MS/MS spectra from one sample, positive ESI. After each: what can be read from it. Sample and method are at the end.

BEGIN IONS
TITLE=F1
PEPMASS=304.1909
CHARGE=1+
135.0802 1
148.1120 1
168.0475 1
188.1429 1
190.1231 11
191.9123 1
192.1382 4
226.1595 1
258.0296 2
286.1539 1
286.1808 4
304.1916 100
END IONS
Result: Ion formula C18H26NO3+; adduct and structure open. Estimated probability 0.97. Retention 3.0 min.
Peaks: 304.1916 C18H26NO3+ precursor; 286.1808 C18H24NO2+; 226.1595 C16H20N+; 192.1382 C12H18NO+; 190.1231 C12H16NO+; 188.1429 C13H18N+; 148.1120 C10H14N+; 135.0802 C9H11O+

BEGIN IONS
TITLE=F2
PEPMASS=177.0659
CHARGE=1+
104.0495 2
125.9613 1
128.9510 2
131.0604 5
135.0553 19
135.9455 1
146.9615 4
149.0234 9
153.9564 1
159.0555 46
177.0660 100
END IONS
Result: Likely formula C9H8N2O2 ([M+H]+, ion C9H9N2O2+). Estimated probability 0.92. Retention 3.2 min.
Peaks: 177.0660 C9H9N2O2+ precursor; 159.0555 C9H7N2O+; 135.0553 C7H7N2O+; 131.0604 C8H7N2+; 104.0495 C7H6N+

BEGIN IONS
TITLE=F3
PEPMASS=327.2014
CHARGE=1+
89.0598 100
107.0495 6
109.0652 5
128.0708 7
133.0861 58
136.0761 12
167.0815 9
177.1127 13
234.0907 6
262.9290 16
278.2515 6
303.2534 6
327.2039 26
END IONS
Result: Best structure, with high confidence: heptaethylene glycol, OCCOCCOCCOCCOCCOCCOCCO (C14H30O8, [M+H]+). Likely class: Organooxygen compounds. Estimated probability 0.94. Retention 3.3 min.
Structure candidates for C14H30O8 [M+H]+, most likely first: heptaethylene glycol, OCCOCCOCCOCCOCCOCCOCCO 0.94; none of these 0.06
Peaks: 327.2039 C14H31O8+ precursor; 177.1127 C8H17O4+ (piece *CCOCCOCCOCCO); 133.0861 C6H13O3+ (piece *CCOCCOCCO); 109.0652 C7H9O+; 107.0495 C7H7O+; 89.0598 C4H9O2+ (piece *CCOCCO)

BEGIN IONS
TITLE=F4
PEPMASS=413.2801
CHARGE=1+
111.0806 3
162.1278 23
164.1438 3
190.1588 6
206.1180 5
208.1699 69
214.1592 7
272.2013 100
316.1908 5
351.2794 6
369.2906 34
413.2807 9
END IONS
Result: Likely formula C25H36N2O3 ([M+H]+, ion C25H37N2O3+). Estimated probability 0.78. Retention 3.5 min.
Peaks: 413.2807 C25H37N2O3+ precursor; 369.2906 C24H37N2O+; 351.2794 C24H35N2+; 316.1908 C19H26NO3+; 272.2013 C18H26NO+; 214.1592 C15H20N+; 208.1699 C13H22NO+; 206.1180 C12H16NO2+; 190.1588 C13H20N+; 162.1278 C11H16N+

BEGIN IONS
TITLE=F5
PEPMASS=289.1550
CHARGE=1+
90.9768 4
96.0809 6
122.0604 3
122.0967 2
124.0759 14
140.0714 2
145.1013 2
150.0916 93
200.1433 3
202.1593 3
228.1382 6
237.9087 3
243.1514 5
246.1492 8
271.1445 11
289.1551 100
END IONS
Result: Ion formula C16H21N2O3+; adduct and structure open. Estimated probability 1.00. Retention 3.5 min.
Peaks: 289.1551 C16H21N2O3+ precursor; 271.1445 C16H19N2O2+; 246.1492 C15H20NO2+; 228.1382 C15H18NO+; 150.0916 C9H12NO+; 124.0759 C7H10NO+; 96.0809 C6H10N+

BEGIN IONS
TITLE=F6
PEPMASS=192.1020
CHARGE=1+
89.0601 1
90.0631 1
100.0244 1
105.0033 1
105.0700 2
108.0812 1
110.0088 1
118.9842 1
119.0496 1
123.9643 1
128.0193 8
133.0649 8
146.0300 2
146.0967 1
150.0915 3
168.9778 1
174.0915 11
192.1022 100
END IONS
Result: Ion formula C11H14NO2+; adduct and structure open. Estimated probability 0.98. Retention 3.7 min.
Peaks: 192.1022 C11H14NO2+ precursor; 174.0915 C11H12NO+; 150.0915 C9H12NO+; 146.0967 C10H12N+; 133.0649 C9H9O+; 119.0496 C8H7O+; 108.0812 C7H10N+; 105.0700 C8H9+

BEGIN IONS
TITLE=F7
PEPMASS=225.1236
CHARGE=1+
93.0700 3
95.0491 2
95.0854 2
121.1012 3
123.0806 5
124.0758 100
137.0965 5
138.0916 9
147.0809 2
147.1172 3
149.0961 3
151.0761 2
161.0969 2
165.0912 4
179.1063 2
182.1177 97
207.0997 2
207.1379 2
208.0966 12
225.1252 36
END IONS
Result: Likely formula C11H16N2O3 ([M+H]+, ion C11H17N2O3+). Estimated probability 0.94. Retention 3.9 min.
Structure candidates for C11H16N2O3 [M+H]+, most likely first: Butalbital, C=CCC1(CC(C)C)C(=O)NC(=O)NC1=O 0.08; 6-(2-oxopropyl)-1,3-diazaspiro[4.5]decane-2,4-dione, CC(=O)CC1CCCCC12NC(=O)NC2=O 0.04; none of these 0.88
Peaks: 225.1252 C11H17N2O3+ precursor; 208.0966 C11H14NO3+; 182.1177 C10H16NO2+; 165.0912 C10H13O2+; 138.0916 C8H12NO+; 137.0965 C9H13O+; 124.0758 C7H10NO+; 123.0806 C8H11O+

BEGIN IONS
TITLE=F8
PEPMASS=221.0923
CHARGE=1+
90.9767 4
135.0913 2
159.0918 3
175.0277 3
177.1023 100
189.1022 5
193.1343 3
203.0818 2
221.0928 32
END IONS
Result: Likely formula C11H12N2O3 ([M+H]+, ion C11H13N2O3+). Estimated probability 0.73. Retention 4.0 min.
Peaks: 221.0928 C11H13N2O3+ precursor; 177.1023 C10H13N2O+

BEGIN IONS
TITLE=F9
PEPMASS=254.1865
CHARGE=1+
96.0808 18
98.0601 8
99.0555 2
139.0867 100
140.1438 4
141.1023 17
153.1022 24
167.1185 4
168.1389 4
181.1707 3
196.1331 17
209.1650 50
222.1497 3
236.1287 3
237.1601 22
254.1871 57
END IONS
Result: Ion formula C13H24N3O2+; adduct and structure open. Likely class: Carboxylic acids and derivatives. Estimated probability 0.96. Retention 4.1 min.
Peaks: 254.1871 C13H24N3O2+ precursor; 237.1601 C13H21N2O2+; 209.1650 C12H21N2O+; 196.1331 C11H18NO2+; 168.1389 C10H18NO+; 153.1022 C8H13N2O+; 141.1023 C7H13N2O+; 139.0867 C7H11N2O+; 98.0601 C5H8NO+; 96.0808 C6H10N+

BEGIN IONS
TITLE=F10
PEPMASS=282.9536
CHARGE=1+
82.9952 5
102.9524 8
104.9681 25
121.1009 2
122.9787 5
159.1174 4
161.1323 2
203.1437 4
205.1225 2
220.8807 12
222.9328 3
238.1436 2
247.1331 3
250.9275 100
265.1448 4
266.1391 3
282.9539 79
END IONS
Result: No confident match or formula. Retention 4.3 min.

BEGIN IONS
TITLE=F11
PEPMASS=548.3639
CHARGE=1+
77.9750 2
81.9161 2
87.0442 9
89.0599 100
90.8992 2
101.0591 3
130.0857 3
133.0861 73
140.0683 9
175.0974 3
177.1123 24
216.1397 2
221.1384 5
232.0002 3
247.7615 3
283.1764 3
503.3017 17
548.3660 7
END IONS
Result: Likely formula C24H50O12 ([M+NH4]+, ion C24H54NO12+). Likely class: Organooxygen compounds. Estimated probability 0.93. Retention 4.3 min.
Structure candidates for C24H50O12 [M+NH4]+, most likely first: CCOCCOCCOCCOCCOCCOCCOCCOCCOCCOCCOCCO (in silico) 0.13; none of these 0.87
Peaks: 548.3660 C24H54NO12+ precursor; 221.1384 C10H21O5+; 177.1123 C8H17O4+; 133.0861 C6H13O3+; 89.0599 C4H9O2+; 87.0442 C4H7O2+

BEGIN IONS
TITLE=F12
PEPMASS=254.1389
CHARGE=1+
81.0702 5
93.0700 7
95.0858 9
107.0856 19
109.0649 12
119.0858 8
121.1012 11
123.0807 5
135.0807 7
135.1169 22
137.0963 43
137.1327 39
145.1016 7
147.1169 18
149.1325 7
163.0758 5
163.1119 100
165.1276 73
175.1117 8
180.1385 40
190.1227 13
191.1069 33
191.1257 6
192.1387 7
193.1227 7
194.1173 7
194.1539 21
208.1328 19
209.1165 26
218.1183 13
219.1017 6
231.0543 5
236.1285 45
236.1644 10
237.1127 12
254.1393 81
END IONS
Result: Ion formula C13H20NO4+; adduct and structure open. Estimated probability 0.99. Retention 4.4 min.
Peaks: 254.1393 C13H20NO4+ precursor; 237.1127 C13H17O4+; 236.1285 C13H18NO3+; 219.1017 C13H15O3+; 218.1183 C13H16NO2+; 209.1165 C12H17O3+; 208.1328 C12H18NO2+; 194.1173 C11H16NO2+; 193.1227 C12H17O2+; 192.1387 C12H18NO+; 191.1069 C12H15O2+; 190.1227 C12H16NO+; 180.1385 C11H18NO+; 175.1117 C12H15O+; 165.1276 C11H17O+; 163.1119 C11H15O+; 163.0758 C10H11O2+; 149.1325 C11H17+; 147.1169 C11H15+; 145.1016 C11H13+; 137.1327 C10H17+; 137.0963 C9H13O+; 135.1169 C10H15+; 135.0807 C9H11O+; 123.0807 C8H11O+; 121.1012 C9H13+; 119.0858 C9H11+; 109.0649 C7H9O+; 107.0856 C8H11+; 95.0858 C7H11+; 93.0700 C7H9+; 81.0702 C6H9+

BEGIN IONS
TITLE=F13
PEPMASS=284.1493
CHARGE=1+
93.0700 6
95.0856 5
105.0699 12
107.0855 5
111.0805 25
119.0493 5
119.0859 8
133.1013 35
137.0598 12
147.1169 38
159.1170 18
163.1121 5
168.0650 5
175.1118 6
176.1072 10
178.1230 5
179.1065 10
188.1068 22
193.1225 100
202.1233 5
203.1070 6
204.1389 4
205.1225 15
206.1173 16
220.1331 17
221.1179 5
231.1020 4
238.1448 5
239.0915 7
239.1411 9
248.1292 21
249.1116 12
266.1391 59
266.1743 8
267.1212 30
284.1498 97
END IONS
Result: Ion formula C14H22NO5+; adduct and structure open. Estimated probability 0.99. Retention 4.4 min.
Peaks: 284.1498 C14H22NO5+ precursor; 266.1391 C14H20NO4+; 249.1116 C14H17O4+; 248.1292 C14H18NO3+; 239.0915 C12H15O5+; 238.1448 C13H20NO3+; 231.1020 C14H15O3+; 221.1179 C13H17O3+; 220.1331 C13H18NO2+; 206.1173 C12H16NO2+; 205.1225 C13H17O2+; 204.1389 C13H18NO+; 203.1070 C13H15O2+; 202.1233 C13H16NO+; 193.1225 C12H17O2+; 188.1068 C12H14NO+; 179.1065 C11H15O2+; 178.1230 C11H16NO+; 176.1072 C11H14NO+; 175.1118 C12H15O+; 168.0650 C8H10NO3+; 163.1121 C11H15O+; 159.1170 C12H15+; 147.1169 C11H15+; 137.0598 C8H9O2+; 133.1013 C10H13+; 119.0859 C9H11+; 119.0493 C8H7O+; 111.0805 C7H11O+; 107.0855 C8H11+; 105.0699 C8H9+; 95.0856 C7H11+; 93.0700 C7H9+

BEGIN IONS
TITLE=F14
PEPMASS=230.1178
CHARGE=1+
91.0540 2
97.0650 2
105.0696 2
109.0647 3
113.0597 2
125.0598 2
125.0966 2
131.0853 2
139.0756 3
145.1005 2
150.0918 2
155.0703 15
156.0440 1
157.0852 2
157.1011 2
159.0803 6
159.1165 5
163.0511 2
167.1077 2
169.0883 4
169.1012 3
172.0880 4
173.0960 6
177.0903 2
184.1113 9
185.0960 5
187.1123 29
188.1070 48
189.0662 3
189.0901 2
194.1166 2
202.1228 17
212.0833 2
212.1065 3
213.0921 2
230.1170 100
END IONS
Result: Ion formula C14H16NO2+; adduct and structure open. Estimated probability 0.99. Retention 4.4 min.
Peaks: 230.1170 C14H16NO2+ precursor; 212.1065 C14H14NO+; 202.1228 C13H16NO+; 188.1070 C12H14NO+; 187.1123 C13H15O+; 185.0960 C13H13O+; 184.1113 C13H14N+; 173.0960 C12H13O+; 169.1012 C13H13+; 159.1165 C12H15+; 159.0803 C11H11O+; 157.1011 C12H13+; 150.0918 C9H12NO+; 145.1005 C11H13+; 139.0756 C8H11O2+; 131.0853 C10H11+; 125.0598 C7H9O2+; 109.0647 C7H9O+; 105.0696 C8H9+

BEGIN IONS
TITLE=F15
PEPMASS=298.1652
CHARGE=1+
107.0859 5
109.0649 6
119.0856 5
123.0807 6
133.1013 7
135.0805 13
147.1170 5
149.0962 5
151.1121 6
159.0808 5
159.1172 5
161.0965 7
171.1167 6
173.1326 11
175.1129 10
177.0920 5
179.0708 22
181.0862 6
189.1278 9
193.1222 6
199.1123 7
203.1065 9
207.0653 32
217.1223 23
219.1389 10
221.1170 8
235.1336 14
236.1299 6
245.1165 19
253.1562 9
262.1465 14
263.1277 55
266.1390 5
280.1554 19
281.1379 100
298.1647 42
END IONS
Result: Ion formula C15H24NO5+; adduct and structure open. Estimated probability 1.00. Retention 4.4 min.
Peaks: 298.1647 C15H24NO5+ precursor; 281.1379 C15H21O5+; 280.1554 C15H22NO4+; 266.1390 C14H20NO4+; 263.1277 C15H19O4+; 245.1165 C15H17O3+; 235.1336 C14H19O3+; 221.1170 C13H17O3+; 219.1389 C14H19O2+; 217.1223 C14H17O2+; 203.1065 C13H15O2+; 199.1123 C14H15O+; 193.1222 C12H17O2+; 189.1278 C13H17O+; 181.0862 C10H13O3+; 179.0708 C10H11O3+; 177.0920 C11H13O2+; 175.1129 C12H15O+; 173.1326 C13H17+; 171.1167 C13H15+; 161.0965 C11H13O+; 159.1172 C12H15+; 159.0808 C11H11O+; 151.1121 C10H15O+; 149.0962 C10H13O+; 147.1170 C11H15+; 135.0805 C9H11O+; 133.1013 C10H13+; 123.0807 C8H11O+; 119.0856 C9H11+; 109.0649 C7H9O+; 107.0859 C8H11+

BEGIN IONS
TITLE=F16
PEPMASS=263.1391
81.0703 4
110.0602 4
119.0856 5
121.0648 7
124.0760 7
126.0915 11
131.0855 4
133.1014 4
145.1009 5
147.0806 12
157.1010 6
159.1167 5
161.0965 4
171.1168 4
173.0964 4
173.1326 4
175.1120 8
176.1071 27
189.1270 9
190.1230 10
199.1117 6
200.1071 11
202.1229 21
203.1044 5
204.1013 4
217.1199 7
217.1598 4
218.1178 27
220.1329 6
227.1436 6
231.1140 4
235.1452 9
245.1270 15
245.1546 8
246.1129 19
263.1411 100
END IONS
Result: Not annotated. Retention 4.4 min.

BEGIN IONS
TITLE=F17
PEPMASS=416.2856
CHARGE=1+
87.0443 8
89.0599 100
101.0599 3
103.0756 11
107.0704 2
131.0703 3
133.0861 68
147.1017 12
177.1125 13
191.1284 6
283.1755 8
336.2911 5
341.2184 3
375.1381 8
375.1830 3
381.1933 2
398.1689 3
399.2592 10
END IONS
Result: Likely formula C18H38O9 ([M+NH4]+, ion C18H42NO9+). Likely class: Organooxygen compounds. Estimated probability 0.97. Retention 4.5 min.
Structure candidates for C18H38O9 [M+NH4]+, most likely first: CC(O)COC(C)COCCOCCOCCOCCOCCOCCO (in silico) 0.13; COCCOCCOCCOCCOCCOCCOCCOCCCO 0.05; COCCOCCOCCOCCOCCOCCOCCOCCOC 0.05; CC(CO)OCC(C)OCCOCCOCCOCCOCCOCCO (in silico) 0.03; none of these 0.74
Peaks: 399.2592 C18H39O9+; 283.1755 C12H27O7+; 191.1284 C9H19O4+; 177.1125 C8H17O4+; 147.1017 C7H15O3+; 133.0861 C6H13O3+; 103.0756 C5H11O2+; 89.0599 C4H9O2+; 87.0443 C4H7O2+

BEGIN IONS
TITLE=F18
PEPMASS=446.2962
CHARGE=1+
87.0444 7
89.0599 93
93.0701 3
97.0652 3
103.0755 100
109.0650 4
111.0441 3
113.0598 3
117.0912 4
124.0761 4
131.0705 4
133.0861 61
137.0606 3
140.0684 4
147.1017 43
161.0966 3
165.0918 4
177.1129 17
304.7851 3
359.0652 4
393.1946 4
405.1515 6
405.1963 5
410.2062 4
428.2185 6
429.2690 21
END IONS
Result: Likely formula C19H40O10 ([M+NH4]+, ion C19H44NO10+). Likely class: Organooxygen compounds. Estimated probability 0.96. Retention 4.5 min.
Structure candidates for C19H40O10 [M+NH4]+, most likely first: nonaethylene glycol monomethyl ether, COCCOCCOCCOCCOCCOCCOCCOCCOCCO 0.50; none of these 0.50
Peaks: 429.2690 C19H41O10+; 177.1129 C8H17O4+; 165.0918 C10H13O2+; 147.1017 C7H15O3+; 133.0861 C6H13O3+; 131.0705 C6H11O3+; 117.0912 C6H13O2+; 109.0650 C7H9O+; 103.0755 C5H11O2+; 89.0599 C4H9O2+; 87.0444 C4H7O2+

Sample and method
Source given for the study: environmental samples
Mass spectrometer: Q Exactive
Method: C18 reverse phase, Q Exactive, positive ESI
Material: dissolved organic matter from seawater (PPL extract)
Extract: solid phase extraction (PPL), methanol
Data set: Lab ETNP 2017 and 2018
Keywords: DOM, marine metabolomes
MassIVE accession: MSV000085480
